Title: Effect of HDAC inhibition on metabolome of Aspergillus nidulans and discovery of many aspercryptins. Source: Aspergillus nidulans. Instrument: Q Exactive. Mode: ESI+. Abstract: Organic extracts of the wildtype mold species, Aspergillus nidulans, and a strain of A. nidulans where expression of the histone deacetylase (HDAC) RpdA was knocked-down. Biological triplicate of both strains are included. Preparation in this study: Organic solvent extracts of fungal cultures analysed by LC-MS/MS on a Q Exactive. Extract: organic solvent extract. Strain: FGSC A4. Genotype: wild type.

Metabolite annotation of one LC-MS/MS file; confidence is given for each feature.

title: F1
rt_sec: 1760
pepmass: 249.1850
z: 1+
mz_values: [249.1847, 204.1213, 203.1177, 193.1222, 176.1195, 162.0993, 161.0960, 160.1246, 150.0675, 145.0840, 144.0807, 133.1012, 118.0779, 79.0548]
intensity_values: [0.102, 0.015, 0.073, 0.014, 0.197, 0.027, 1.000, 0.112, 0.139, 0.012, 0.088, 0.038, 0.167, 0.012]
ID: The ion is C16H25O2+. Estimated probability 0.98.
Assigned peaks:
m/z 118.0779 C9H10+•
m/z 150.0675 C9H10O2+•
m/z 160.1246 C12H16+•
m/z 161.0960 C11H13O+ (C5H12O lost)
m/z 176.1195 C12H16O+•
m/z 249.1847 C16H25O2+ (precursor)

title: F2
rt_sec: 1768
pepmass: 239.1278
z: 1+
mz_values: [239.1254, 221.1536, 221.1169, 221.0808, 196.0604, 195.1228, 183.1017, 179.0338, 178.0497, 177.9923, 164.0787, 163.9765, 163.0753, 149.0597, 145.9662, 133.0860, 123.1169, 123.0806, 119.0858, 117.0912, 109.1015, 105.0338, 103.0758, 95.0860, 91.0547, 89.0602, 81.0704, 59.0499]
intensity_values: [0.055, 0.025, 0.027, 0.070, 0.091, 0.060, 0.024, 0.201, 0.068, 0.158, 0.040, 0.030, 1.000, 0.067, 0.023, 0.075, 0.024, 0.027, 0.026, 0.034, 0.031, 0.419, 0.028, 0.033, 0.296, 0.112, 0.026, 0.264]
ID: Likely formula C13H18O4 ([M+H]+, ion C13H19O4+). Class: Benzene and substituted derivatives. Estimated probability 0.98.
Assigned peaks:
m/z 59.0499 C3H7O+
m/z 89.0602 C4H9O2+
m/z 91.0547 C7H7+
m/z 105.0338 C7H5O+
m/z 133.0860 C6H13O3+
m/z 149.0597 C9H9O2+ (C4H10O2 lost)
m/z 163.0753 C10H11O2+ (C3H8O2 lost)

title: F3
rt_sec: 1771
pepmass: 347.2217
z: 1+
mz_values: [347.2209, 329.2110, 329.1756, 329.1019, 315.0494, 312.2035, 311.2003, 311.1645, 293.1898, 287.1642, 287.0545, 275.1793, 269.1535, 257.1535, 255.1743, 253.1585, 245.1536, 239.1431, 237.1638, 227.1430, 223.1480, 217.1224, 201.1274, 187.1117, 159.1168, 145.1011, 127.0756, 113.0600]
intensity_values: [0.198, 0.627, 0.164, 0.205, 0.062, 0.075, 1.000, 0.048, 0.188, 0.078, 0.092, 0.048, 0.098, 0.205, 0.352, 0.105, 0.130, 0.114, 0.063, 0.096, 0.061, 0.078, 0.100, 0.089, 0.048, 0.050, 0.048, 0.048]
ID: Likely formula C21H30O4 ([M+H]+, ion C21H31O4+). Estimated probability 0.84.
Ranked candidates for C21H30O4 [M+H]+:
CC12CCC(=O)CC1=CCC1C2C(O)CC2(C)C(C(=O)CO)CCC12, p=0.39
C=C1CCC(O)CC1=CC=C1CC(O)CC2(C)C(C(=O)CO)CCC12, p=0.04
CC(=O)C1CCC2C3=CC(=O)C4CC(O)CCC4(C)C3C(O)CC12C, p=0.03
something else, p=0.54
Assigned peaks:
m/z 113.0600 C6H9O2+
m/z 127.0756 C7H11O2+
m/z 145.1011 C11H13+
m/z 159.1168 C12H15+
m/z 187.1117 C13H15O+
m/z 201.1274 C14H17O+
m/z 217.1224 C14H17O2+
m/z 227.1430 C16H19O+
m/z 237.1638 C18H21+
m/z 245.1536 C16H21O2+
m/z 253.1585 C18H21O+ (C3H10O3 lost)
m/z 255.1743 C18H23O+ (C3H8O3 lost)
m/z 257.1535 C17H21O2+ (C4H10O2 lost)
m/z 269.1535 C18H21O2+ (C3H10O2 lost)
m/z 275.1793 C21H23+ (H8O4 lost)
m/z 287.1642 C18H23O3+ (C3H8O lost)
m/z 293.1898 C21H25O+ (3 H2O lost)
m/z 311.2003 C21H27O2+ (2 H2O lost)
m/z 329.2110 C21H29O3+ (H2O lost)
m/z 347.2209 C21H31O4+ (precursor)

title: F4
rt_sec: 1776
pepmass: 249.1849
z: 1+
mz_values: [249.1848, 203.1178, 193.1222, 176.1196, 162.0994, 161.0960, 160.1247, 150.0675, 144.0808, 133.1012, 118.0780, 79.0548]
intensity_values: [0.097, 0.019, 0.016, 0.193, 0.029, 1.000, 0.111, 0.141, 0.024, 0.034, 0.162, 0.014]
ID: The ion is C16H25O2+. Estimated probability 0.98.
Assigned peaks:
m/z 118.0780 C9H10+•
m/z 150.0675 C9H10O2+•
m/z 160.1247 C12H16+•
m/z 161.0960 C11H13O+ (C5H12O lost)
m/z 176.1196 C12H16O+•
m/z 249.1848 C16H25O2+ (precursor)

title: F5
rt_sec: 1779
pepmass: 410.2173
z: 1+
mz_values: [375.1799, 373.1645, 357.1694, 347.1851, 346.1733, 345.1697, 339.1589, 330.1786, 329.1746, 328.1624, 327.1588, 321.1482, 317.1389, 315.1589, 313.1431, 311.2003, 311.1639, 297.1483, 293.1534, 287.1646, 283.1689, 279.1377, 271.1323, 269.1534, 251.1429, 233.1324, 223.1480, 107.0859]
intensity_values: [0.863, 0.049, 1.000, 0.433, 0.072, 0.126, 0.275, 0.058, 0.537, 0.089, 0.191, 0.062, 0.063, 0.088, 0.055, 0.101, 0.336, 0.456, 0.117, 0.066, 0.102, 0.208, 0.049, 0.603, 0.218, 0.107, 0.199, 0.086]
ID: Likely formula C21H28O7 ([M+NH4]+, ion C21H32NO7+). Estimated probability 0.99.
Assigned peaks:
m/z 107.0859 C8H11+
m/z 223.1480 C17H19+
m/z 233.1324 C18H17+
m/z 251.1429 C18H19O+
m/z 269.1534 C18H21O2+
m/z 279.1377 C19H19O2+
m/z 287.1646 C18H23O3+
m/z 293.1534 C20H21O2+
m/z 297.1483 C19H21O3+
m/z 311.1639 C20H23O3+ (CH9NO4 lost)
m/z 315.1589 C19H23O4+ (C2H9NO3 lost)
m/z 317.1389 C18H21O5+ (C3H11NO2 lost)
m/z 321.1482 C21H21O3+ (H11NO4 lost)
m/z 327.1588 C20H23O4+ (CH9NO3 lost)
m/z 329.1746 C20H25O4+ (CH7NO3 lost)
m/z 339.1589 C21H23O4+ (H9NO3 lost)
m/z 345.1697 C20H25O5+ (CH7NO2 lost)
m/z 347.1851 C20H27O5+ (CH5NO2 lost)
m/z 357.1694 C21H25O5+ (2 H2O + NH3 lost)
m/z 375.1799 C21H27O6+ (H2O + NH3 lost)

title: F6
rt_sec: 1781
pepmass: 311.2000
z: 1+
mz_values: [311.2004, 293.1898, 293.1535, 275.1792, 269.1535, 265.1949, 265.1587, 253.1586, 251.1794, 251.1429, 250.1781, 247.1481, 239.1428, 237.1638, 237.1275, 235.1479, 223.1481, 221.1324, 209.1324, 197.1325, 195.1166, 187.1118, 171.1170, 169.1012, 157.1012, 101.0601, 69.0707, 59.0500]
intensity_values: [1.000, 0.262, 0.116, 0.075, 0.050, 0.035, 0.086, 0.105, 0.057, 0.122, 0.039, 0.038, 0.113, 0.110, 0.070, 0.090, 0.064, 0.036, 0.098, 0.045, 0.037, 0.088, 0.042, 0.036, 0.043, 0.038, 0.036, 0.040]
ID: The ion is C21H27O2+. Estimated probability 0.99.
Assigned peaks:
m/z 59.0500 C3H7O+
m/z 69.0707 C5H9+
m/z 101.0601 C5H9O2+
m/z 157.1012 C12H13+
m/z 169.1012 C13H13+
m/z 171.1170 C13H15+
m/z 187.1118 C13H15O+
m/z 195.1166 C15H15+
m/z 197.1325 C15H17+
m/z 209.1324 C16H17+
m/z 221.1324 C17H17+ (C4H10O2 lost)
m/z 223.1481 C17H19+ (C4H8O2 lost)
m/z 235.1479 C18H19+ (C3H8O2 lost)
m/z 237.1275 C17H17O+ (C4H10O lost)
m/z 237.1638 C18H21+ (C3H6O2 lost)
m/z 239.1428 C17H19O+ (C4H8O lost)
m/z 247.1481 C19H19+ (C2H8O2 lost)
m/z 251.1429 C18H19O+ (C3H8O lost)
m/z 251.1794 C19H23+ (C2H4O2 lost)
m/z 253.1586 C18H21O+ (C3H6O lost)
m/z 265.1587 C19H21O+ (C2H6O lost)
m/z 265.1949 C20H25+ (CH2O2 lost)
m/z 269.1535 C18H21O2+ (C3H6 lost)
m/z 275.1792 C21H23+ (2 H2O lost)
m/z 293.1898 C21H25O+ (H2O lost)
m/z 311.2004 C21H27O2+ (precursor)

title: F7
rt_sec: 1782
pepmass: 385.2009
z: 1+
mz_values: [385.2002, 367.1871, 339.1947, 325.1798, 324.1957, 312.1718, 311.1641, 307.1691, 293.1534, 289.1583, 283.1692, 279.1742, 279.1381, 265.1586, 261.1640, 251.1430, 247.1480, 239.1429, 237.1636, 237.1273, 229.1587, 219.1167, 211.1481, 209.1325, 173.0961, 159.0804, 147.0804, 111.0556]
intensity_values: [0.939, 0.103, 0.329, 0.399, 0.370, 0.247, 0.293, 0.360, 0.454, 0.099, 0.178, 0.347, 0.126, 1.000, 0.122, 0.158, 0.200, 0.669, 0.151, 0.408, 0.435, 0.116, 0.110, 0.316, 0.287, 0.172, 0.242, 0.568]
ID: The ion is C23H29O5+. Estimated probability 0.99.
Assigned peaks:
m/z 147.0804 C10H11O+
m/z 159.0804 C11H11O+
m/z 173.0961 C12H13O+
m/z 209.1325 C16H17+
m/z 211.1481 C16H19+
m/z 219.1167 C17H15+
m/z 229.1587 C16H21O+
m/z 237.1273 C17H17O+
m/z 237.1636 C18H21+
m/z 239.1429 C17H19O+
m/z 247.1480 C19H19+
m/z 251.1430 C18H19O+
m/z 261.1640 C20H21+
m/z 265.1586 C19H21O+
m/z 279.1381 C19H19O2+
m/z 279.1742 C20H23O+
m/z 283.1692 C19H23O2+
m/z 293.1534 C20H21O2+ (C3H8O3 lost)
m/z 307.1691 C21H23O2+ (C2H6O3 lost)
m/z 311.1641 C20H23O3+ (C3H6O2 lost)
m/z 312.1718 C20H24O3+•
m/z 325.1798 C21H25O3+ (C2H4O2 lost)
m/z 385.2002 C23H29O5+ (precursor)

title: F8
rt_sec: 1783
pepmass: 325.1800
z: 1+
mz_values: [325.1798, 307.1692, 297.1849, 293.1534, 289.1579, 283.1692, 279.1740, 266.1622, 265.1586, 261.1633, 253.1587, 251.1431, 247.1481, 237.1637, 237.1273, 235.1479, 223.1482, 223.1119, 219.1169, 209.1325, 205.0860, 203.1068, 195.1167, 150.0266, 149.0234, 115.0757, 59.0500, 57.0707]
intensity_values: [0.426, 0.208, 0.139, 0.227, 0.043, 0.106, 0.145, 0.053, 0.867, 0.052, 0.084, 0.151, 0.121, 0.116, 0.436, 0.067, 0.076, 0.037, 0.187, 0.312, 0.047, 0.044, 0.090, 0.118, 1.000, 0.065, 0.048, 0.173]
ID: The ion is C21H25O3+. Estimated probability 0.99.
Assigned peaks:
m/z 57.0707 C4H9+
m/z 59.0500 C3H7O+
m/z 115.0757 C6H11O2+
m/z 149.0234 C8H5O3+
m/z 195.1167 C15H15+
m/z 203.1068 C13H15O2+
m/z 205.0860 C12H13O3+
m/z 209.1325 C16H17+
m/z 219.1169 C17H15+
m/z 223.1482 C17H19+
m/z 235.1479 C18H19+ (C3H6O3 lost)
m/z 237.1273 C17H17O+ (C4H8O2 lost)
m/z 237.1637 C18H21+ (C3H4O3 lost)
m/z 247.1481 C19H19+ (C2H6O3 lost)
m/z 251.1431 C18H19O+ (C3H6O2 lost)
m/z 253.1587 C18H21O+ (C3H4O2 lost)
m/z 265.1586 C19H21O+ (C2H4O2 lost)
m/z 283.1692 C19H23O2+ (C2H2O lost)
m/z 293.1534 C20H21O2+ (CH4O lost)
m/z 297.1849 C20H25O2+ (CO lost)
m/z 307.1692 C21H23O2+ (H2O lost)
m/z 325.1798 C21H25O3+ (precursor)

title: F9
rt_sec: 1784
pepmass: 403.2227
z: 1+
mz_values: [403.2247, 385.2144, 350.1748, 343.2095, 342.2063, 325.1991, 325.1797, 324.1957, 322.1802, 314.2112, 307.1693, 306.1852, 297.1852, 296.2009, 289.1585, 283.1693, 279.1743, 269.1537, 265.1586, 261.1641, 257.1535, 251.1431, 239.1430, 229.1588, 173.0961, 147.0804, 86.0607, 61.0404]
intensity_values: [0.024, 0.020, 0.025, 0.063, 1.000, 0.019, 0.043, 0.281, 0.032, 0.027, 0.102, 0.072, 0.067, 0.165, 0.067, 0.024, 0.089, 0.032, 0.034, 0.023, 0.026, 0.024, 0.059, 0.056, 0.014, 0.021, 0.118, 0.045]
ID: Best ion formula, uncertain: C22H31N2O5+. Estimated probability 0.77.
Assigned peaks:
m/z 86.0607 C4H8NO+
m/z 229.1588 C16H21O+
m/z 239.1430 C17H19O+
m/z 279.1743 C20H23O+
m/z 289.1585 C21H21O+
m/z 296.2009 C20H26NO+
m/z 297.1852 C20H25O2+
m/z 306.1852 C21H24NO+ (CH7NO4 lost)
m/z 307.1693 C21H23O2+ (CH8N2O3 lost)
m/z 324.1957 C21H26NO2+ (CH5NO3 lost)
m/z 325.1797 C21H25O3+ (CH6N2O2 lost)
m/z 342.2063 C21H28NO3+ (CH3NO2 lost)
m/z 403.2247 C22H31N2O5+ (precursor)

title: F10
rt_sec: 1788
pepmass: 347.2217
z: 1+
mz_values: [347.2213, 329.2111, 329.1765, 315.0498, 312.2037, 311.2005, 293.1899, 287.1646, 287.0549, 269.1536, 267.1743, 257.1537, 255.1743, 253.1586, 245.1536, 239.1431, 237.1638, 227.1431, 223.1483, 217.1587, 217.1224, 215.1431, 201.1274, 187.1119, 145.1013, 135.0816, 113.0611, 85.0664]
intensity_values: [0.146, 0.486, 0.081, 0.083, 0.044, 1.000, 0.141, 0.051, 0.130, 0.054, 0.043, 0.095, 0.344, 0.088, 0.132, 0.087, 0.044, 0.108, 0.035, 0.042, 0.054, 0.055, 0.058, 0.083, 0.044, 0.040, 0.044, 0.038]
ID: Likely formula C21H30O4 ([M+H]+, ion C21H31O4+). Estimated probability 0.84.
Ranked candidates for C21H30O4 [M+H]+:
13,14-dehydro-15-cyclohexyl Carbaprostacyclin, O=C(O)CCCC=C1CC2CC(O)C(C#CC3(O)CCCCC3)C2C1, p=0.06
Corticosterone, CC12CCC(=O)C=C1CCC1C2C(O)CC2(C)C(C(=O)CO)CCC12, p=0.05
CC#CCCC(O)C=CC1C(O)CC2CC(=CCCCC(=O)O)CC21, p=0.03
something else, p=0.86
Assigned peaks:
m/z 145.1013 C11H13+
m/z 187.1119 C13H15O+
m/z 201.1274 C14H17O+
m/z 215.1431 C15H19O+
m/z 217.1224 C14H17O2+
m/z 217.1587 C15H21O+
m/z 227.1431 C16H19O+
m/z 237.1638 C18H21+
m/z 245.1536 C16H21O2+
m/z 253.1586 C18H21O+ (C3H10O3 lost)
m/z 255.1743 C18H23O+ (C3H8O3 lost)
m/z 257.1537 C17H21O2+ (C4H10O2 lost)
m/z 267.1743 C19H23O+ (C2H8O3 lost)
m/z 269.1536 C18H21O2+ (C3H10O2 lost)
m/z 287.1646 C18H23O3+ (C3H8O lost)
m/z 293.1899 C21H25O+ (3 H2O lost)
m/z 311.2005 C21H27O2+ (2 H2O lost)
m/z 329.2111 C21H29O3+ (H2O lost)
m/z 347.2213 C21H31O4+ (precursor)

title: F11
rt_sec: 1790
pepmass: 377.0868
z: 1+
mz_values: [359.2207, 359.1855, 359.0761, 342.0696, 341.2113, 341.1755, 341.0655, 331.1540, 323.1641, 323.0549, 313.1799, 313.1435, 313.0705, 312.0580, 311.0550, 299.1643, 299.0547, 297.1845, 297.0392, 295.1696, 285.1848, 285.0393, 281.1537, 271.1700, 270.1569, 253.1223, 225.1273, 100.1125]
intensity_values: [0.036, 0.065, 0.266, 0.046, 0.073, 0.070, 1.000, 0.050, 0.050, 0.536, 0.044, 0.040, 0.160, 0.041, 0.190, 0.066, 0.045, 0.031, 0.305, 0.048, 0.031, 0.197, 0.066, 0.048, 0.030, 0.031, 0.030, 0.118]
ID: Likely formula C18H16O9 ([M+H]+, ion C18H17O9+). Estimated probability 0.96.
Ranked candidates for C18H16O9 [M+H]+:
O=C1c2cc(O)cc(O)c2C(=O)c2c1cc(O)c(C(CO)C(O)CO)c2O (in silico), p=0.14
something else, p=0.86
Assigned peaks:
m/z 285.0393 C15H9O6+ (C3H8O3 lost)
m/z 297.0392 C16H9O6+ (C2H8O3 lost)
m/z 299.0547 C16H11O6+ (C2H6O3 lost)
m/z 311.0550 C17H11O6+ (CH6O3 lost)
m/z 313.0705 C17H13O6+ (CH2O2 + H2O lost)
m/z 323.0549 C18H11O6+ (3 H2O lost)
m/z 341.0655 C18H13O7+ (2 H2O lost)
m/z 359.0761 C18H15O8+ (H2O lost)

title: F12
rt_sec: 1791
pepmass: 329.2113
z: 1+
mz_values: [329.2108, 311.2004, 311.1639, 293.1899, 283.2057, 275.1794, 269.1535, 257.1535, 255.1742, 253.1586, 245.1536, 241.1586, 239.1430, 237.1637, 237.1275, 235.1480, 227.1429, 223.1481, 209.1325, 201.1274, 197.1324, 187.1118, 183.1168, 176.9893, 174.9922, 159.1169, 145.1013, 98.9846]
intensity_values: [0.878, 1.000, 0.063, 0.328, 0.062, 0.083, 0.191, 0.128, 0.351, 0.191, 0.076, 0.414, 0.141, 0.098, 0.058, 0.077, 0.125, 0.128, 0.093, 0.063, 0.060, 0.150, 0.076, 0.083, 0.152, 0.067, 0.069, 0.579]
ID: The ion is C21H29O3+. Estimated probability 1.00.
Assigned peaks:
m/z 145.1013 C11H13+
m/z 159.1169 C12H15+
m/z 183.1168 C14H15+
m/z 187.1118 C13H15O+
m/z 197.1324 C15H17+
m/z 201.1274 C14H17O+
m/z 209.1325 C16H17+
m/z 223.1481 C17H19+
m/z 227.1429 C16H19O+
m/z 235.1480 C18H19+ (C3H10O3 lost)
m/z 237.1637 C18H21+ (C3H8O3 lost)
m/z 239.1430 C17H19O+ (C4H10O2 lost)
m/z 241.1586 C17H21O+ (C4H8O2 lost)
m/z 245.1536 C16H21O2+ (C5H8O lost)
m/z 253.1586 C18H21O+ (C3H8O2 lost)
m/z 255.1742 C18H23O+ (C3H6O2 lost)
m/z 257.1535 C17H21O2+ (C4H8O lost)
m/z 269.1535 C18H21O2+ (C3H8O lost)
m/z 275.1794 C21H23+ (3 H2O lost)
m/z 283.2057 C20H27O+ (CH2O2 lost)
m/z 293.1899 C21H25O+ (2 H2O lost)
m/z 311.2004 C21H27O2+ (H2O lost)
m/z 329.2108 C21H29O3+ (precursor)

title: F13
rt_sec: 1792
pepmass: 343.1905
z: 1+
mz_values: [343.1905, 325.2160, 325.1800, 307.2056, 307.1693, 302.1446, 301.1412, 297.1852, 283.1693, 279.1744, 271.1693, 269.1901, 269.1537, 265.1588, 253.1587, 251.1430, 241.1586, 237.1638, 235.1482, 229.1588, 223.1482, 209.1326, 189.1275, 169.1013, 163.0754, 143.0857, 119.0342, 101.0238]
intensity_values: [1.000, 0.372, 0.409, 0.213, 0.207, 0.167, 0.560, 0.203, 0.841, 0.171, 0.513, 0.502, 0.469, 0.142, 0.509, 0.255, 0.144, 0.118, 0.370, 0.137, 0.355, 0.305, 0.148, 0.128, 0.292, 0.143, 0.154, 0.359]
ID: The ion is C21H27O4+. Estimated probability 0.99.
Assigned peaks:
m/z 101.0238 C4H5O3+
m/z 119.0342 C4H7O4+
m/z 143.0857 C11H11+
m/z 163.0754 C10H11O2+
m/z 169.1013 C13H13+
m/z 189.1275 C13H17O+
m/z 209.1326 C16H17+
m/z 223.1482 C17H19+
m/z 229.1588 C16H21O+
m/z 235.1482 C18H19+
m/z 237.1638 C18H21+
m/z 241.1586 C17H21O+
m/z 251.1430 C18H19O+ (C3H8O3 lost)
m/z 253.1587 C18H21O+ (C3H6O3 lost)
m/z 265.1588 C19H21O+ (C2H6O3 lost)
m/z 269.1537 C18H21O2+ (C3H6O2 lost)
m/z 269.1901 C19H25O+ (C2H2O3 lost)
m/z 271.1693 C18H23O2+ (C3H4O2 lost)
m/z 279.1744 C20H23O+ (CH2O2 + H2O lost)
m/z 283.1693 C19H23O2+ (C2H4O2 lost)
m/z 297.1852 C20H25O2+ (CH2O2 lost)
m/z 307.1693 C21H23O2+ (2 H2O lost)
m/z 325.1800 C21H25O3+ (H2O lost)
m/z 343.1905 C21H27O4+ (precursor)

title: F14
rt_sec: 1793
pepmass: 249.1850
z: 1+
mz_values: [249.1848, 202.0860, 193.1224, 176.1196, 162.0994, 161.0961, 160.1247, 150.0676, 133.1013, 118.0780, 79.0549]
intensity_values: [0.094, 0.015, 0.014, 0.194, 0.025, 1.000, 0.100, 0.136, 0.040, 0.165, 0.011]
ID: The ion is C16H25O2+. Estimated probability 0.98.
Assigned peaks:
m/z 118.0780 C9H10+•
m/z 150.0676 C9H10O2+•
m/z 160.1247 C12H16+•
m/z 161.0961 C11H13O+ (C5H12O lost)
m/z 176.1196 C12H16O+•
m/z 249.1848 C16H25O2+ (precursor)

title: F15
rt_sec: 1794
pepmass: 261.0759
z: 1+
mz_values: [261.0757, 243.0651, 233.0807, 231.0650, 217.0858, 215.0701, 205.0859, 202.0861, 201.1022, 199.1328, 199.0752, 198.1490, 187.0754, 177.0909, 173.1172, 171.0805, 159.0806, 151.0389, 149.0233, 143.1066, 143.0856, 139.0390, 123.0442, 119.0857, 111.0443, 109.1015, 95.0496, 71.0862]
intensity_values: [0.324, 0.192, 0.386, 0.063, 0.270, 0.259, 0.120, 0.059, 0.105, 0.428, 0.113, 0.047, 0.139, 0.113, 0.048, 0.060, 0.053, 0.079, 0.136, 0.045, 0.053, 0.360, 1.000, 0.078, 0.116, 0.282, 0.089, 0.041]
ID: The ion is C14H13O5+. Estimated probability 0.99.
Assigned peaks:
m/z 95.0496 C6H7O+
m/z 111.0443 C6H7O2+
m/z 123.0442 C7H7O2+
m/z 139.0390 C7H7O3+
m/z 143.0856 C11H11+
m/z 149.0233 C8H5O3+
m/z 151.0389 C8H7O3+
m/z 159.0806 C11H11O+
m/z 171.0805 C12H11O+ (C2H2O4 lost)
m/z 177.0909 C11H13O2+ (C3O3 lost)
m/z 187.0754 C12H11O2+ (C2H2O3 lost)
m/z 199.0752 C13H11O2+ (CH2O3 lost)
m/z 205.0859 C12H13O3+ (C2O2 lost)
m/z 215.0701 C13H11O3+ (CH2O2 lost)
m/z 217.0858 C13H13O3+ (CO2 lost)
m/z 231.0650 C13H11O4+ (CH2O lost)
m/z 233.0807 C13H13O4+ (CO lost)
m/z 243.0651 C14H11O4+ (H2O lost)
m/z 261.0757 C14H13O5+ (precursor)

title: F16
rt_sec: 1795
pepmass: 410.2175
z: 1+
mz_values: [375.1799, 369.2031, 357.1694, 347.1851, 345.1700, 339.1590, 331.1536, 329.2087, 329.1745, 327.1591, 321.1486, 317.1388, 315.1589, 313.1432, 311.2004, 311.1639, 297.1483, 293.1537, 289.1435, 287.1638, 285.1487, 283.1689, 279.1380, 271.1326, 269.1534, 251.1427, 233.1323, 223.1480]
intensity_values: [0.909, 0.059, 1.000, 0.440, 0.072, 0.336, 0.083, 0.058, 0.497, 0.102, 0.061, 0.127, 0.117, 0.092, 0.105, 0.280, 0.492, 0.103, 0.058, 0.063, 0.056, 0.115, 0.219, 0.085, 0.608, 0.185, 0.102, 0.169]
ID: Likely formula C21H28O7 ([M+NH4]+, ion C21H32NO7+). Estimated probability 0.99.
Assigned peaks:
m/z 223.1480 C17H19+
m/z 233.1323 C18H17+
m/z 269.1534 C18H21O2+
m/z 279.1380 C19H19O2+
m/z 285.1487 C18H21O3+
m/z 289.1435 C17H21O4+
m/z 293.1537 C20H21O2+
m/z 297.1483 C19H21O3+
m/z 311.1639 C20H23O3+ (CH9NO4 lost)
m/z 313.1432 C19H21O4+ (C2H11NO3 lost)
m/z 315.1589 C19H23O4+ (C2H9NO3 lost)
m/z 317.1388 C18H21O5+ (C3H11NO2 lost)
m/z 321.1486 C21H21O3+ (H11NO4 lost)
m/z 327.1591 C20H23O4+ (CH9NO3 lost)
m/z 329.1745 C20H25O4+ (CH7NO3 lost)
m/z 339.1590 C21H23O4+ (H9NO3 lost)
m/z 345.1700 C20H25O5+ (CH7NO2 lost)
m/z 347.1851 C20H27O5+ (CH5NO2 lost)
m/z 357.1694 C21H25O5+ (2 H2O + NH3 lost)
m/z 375.1799 C21H27O6+ (H2O + NH3 lost)

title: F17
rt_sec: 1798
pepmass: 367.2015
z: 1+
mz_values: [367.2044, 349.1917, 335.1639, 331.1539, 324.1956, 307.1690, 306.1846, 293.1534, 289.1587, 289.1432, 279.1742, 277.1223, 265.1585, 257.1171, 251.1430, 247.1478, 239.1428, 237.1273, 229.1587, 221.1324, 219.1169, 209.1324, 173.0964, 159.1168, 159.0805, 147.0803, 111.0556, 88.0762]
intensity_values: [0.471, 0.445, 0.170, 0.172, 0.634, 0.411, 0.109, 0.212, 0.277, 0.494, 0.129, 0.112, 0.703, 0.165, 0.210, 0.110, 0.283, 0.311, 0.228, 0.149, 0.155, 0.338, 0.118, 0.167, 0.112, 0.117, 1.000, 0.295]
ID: Best ion formula, uncertain: C22H27N2O3+. Estimated probability 0.65.
Assigned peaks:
m/z 88.0762 C4H10NO+
m/z 111.0556 C5H7N2O+
m/z 147.0803 C10H11O+
m/z 159.0805 C11H11O+
m/z 159.1168 C12H15+
m/z 173.0964 C12H13O+
m/z 209.1324 C16H17+
m/z 219.1169 C17H15+
m/z 221.1324 C17H17+
m/z 229.1587 C16H21O+
m/z 237.1273 C17H17O+
m/z 239.1428 C17H19O+
m/z 251.1430 C18H19O+
m/z 257.1171 C16H17O3+
m/z 265.1585 C19H21O+
m/z 277.1223 C19H17O2+ (C3H10N2O lost)
m/z 279.1742 C20H23O+ (C2H4N2O2 lost)
m/z 289.1587 C21H21O+ (CH6N2O2 lost)
m/z 293.1534 C20H21O2+ (C2H6N2O lost)
m/z 307.1690 C21H23O2+ (CH4N2O lost)
m/z 324.1956 C21H26NO2+ (HNCO lost)
m/z 349.1917 C22H25N2O2+ (H2O lost)
m/z 367.2044 C22H27N2O3+ (precursor)

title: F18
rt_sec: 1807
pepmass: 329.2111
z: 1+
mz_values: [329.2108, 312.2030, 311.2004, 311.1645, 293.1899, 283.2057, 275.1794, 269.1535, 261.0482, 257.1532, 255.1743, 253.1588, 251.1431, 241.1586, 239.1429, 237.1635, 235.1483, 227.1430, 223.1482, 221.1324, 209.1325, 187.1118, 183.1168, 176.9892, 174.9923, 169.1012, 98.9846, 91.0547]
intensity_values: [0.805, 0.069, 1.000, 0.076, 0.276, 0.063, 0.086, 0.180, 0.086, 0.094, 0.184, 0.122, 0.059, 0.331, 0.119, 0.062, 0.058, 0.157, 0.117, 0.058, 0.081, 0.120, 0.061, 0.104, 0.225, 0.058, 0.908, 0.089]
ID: The ion is C21H29O3+. Estimated probability 1.00.
Assigned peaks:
m/z 91.0547 C7H7+
m/z 169.1012 C13H13+
m/z 183.1168 C14H15+
m/z 187.1118 C13H15O+
m/z 209.1325 C16H17+
m/z 223.1482 C17H19+
m/z 227.1430 C16H19O+
m/z 235.1483 C18H19+ (C3H10O3 lost)
m/z 237.1635 C18H21+ (C3H8O3 lost)
m/z 239.1429 C17H19O+ (C4H10O2 lost)
m/z 241.1586 C17H21O+ (C4H8O2 lost)
m/z 251.1431 C18H19O+ (C3H10O2 lost)
m/z 253.1588 C18H21O+ (C3H8O2 lost)
m/z 255.1743 C18H23O+ (C3H6O2 lost)
m/z 269.1535 C18H21O2+ (C3H8O lost)
m/z 275.1794 C21H23+ (3 H2O lost)
m/z 283.2057 C20H27O+ (CH2O2 lost)
m/z 293.1899 C21H25O+ (2 H2O lost)
m/z 311.2004 C21H27O2+ (H2O lost)
m/z 329.2108 C21H29O3+ (precursor)

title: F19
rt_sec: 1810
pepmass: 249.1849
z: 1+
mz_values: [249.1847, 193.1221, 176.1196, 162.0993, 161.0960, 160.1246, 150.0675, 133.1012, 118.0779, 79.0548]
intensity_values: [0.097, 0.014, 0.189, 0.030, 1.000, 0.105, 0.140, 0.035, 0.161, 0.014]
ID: The ion is C16H25O2+. Estimated probability 0.98.
Assigned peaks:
m/z 118.0779 C9H10+•
m/z 150.0675 C9H10O2+•
m/z 160.1246 C12H16+•
m/z 161.0960 C11H13O+ (C5H12O lost)
m/z 176.1196 C12H16O+•
m/z 249.1847 C16H25O2+ (precursor)

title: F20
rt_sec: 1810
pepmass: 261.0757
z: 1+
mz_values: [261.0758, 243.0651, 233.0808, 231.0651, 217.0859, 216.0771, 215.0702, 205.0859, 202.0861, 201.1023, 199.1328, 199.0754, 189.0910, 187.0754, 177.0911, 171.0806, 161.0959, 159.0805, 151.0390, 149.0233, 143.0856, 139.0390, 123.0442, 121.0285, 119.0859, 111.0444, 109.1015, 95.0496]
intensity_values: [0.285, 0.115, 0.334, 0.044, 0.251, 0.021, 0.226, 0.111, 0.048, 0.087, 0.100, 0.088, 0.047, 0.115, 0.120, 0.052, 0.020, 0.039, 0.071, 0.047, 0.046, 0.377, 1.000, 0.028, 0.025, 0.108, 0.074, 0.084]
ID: The ion is C14H13O5+. Estimated probability 0.99.
Assigned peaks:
m/z 95.0496 C6H7O+
m/z 111.0444 C6H7O2+
m/z 123.0442 C7H7O2+
m/z 139.0390 C7H7O3+
m/z 143.0856 C11H11+
m/z 149.0233 C8H5O3+
m/z 151.0390 C8H7O3+
m/z 171.0806 C12H11O+ (C2H2O4 lost)
m/z 177.0911 C11H13O2+ (C3O3 lost)
m/z 187.0754 C12H11O2+ (C2H2O3 lost)
m/z 189.0910 C12H13O2+ (C2O3 lost)
m/z 199.0754 C13H11O2+ (CH2O3 lost)
m/z 205.0859 C12H13O3+ (C2O2 lost)
m/z 215.0702 C13H11O3+ (CH2O2 lost)
m/z 217.0859 C13H13O3+ (CO2 lost)
m/z 231.0651 C13H11O4+ (CH2O lost)
m/z 233.0808 C13H13O4+ (CO lost)
m/z 243.0651 C14H11O4+ (H2O lost)
m/z 261.0758 C14H13O5+ (precursor)
